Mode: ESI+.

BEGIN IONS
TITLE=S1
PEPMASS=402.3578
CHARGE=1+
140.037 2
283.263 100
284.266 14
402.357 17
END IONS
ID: Ion formula C23H48NO4+; adduct and structure open. It comes off at 9.2 min.
Annotated peaks: 283.263 C18H35O2+; 402.357 C23H48NO4+ precursor

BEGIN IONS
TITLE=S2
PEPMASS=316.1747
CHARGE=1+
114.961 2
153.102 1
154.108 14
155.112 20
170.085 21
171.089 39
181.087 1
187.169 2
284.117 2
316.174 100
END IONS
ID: Not annotated. It comes off at 9.3 min.

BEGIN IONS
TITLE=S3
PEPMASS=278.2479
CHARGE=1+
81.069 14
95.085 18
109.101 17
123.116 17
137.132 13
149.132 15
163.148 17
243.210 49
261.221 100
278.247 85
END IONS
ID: Ion formula C18H32NO+; adduct and structure open. It comes off at 9.4 min.
Annotated peaks: 81.069 C6H9+; 95.085 C7H11+; 109.101 C8H13+; 123.116 C9H15+; 137.132 C10H17+; 149.132 C11H17+; 163.148 C12H19+; 243.210 C18H27+ loss of H2O + NH3; 261.221 C18H29O+ loss of NH3; 278.247 C18H32NO+ precursor

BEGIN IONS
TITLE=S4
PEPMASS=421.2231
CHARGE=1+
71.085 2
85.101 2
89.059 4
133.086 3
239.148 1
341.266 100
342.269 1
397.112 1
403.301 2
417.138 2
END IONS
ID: C18H38NaO7S+; most likely C18H38O7S as [M+Na]+. No structure assigned. It comes off at 10.0 min.
Annotated peaks: 341.266 C18H38NaO4+ loss of SO3
Possible structures for C18H38O7S [M+Na]+ (probability): 28% 2-[2-(2-dodecoxyethoxy)ethoxy]ethyl hydrogen sulfate, CCCCCCCCCCCCOCCOCCOCCOS(=O)(=O)O; 72% other

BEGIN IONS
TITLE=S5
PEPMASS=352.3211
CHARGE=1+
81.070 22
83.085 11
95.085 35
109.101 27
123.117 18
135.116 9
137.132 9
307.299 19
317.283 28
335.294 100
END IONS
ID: Ion formula C22H42NO2+; adduct and structure open. It comes off at 10.3 min.
Annotated peaks: 81.070 C6H9+; 83.085 C6H11+; 95.085 C7H11+; 109.101 C8H13+; 123.117 C9H15+; 135.116 C10H15+; 137.132 C10H17+; 307.299 C21H39O+ loss of CH3NO; 317.283 C22H37O+ loss of H2O + NH3; 335.294 C22H39O2+ loss of NH3

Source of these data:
Source given for the study: environmental samples
Instrument: LTQ Orbitrap Elite
Material: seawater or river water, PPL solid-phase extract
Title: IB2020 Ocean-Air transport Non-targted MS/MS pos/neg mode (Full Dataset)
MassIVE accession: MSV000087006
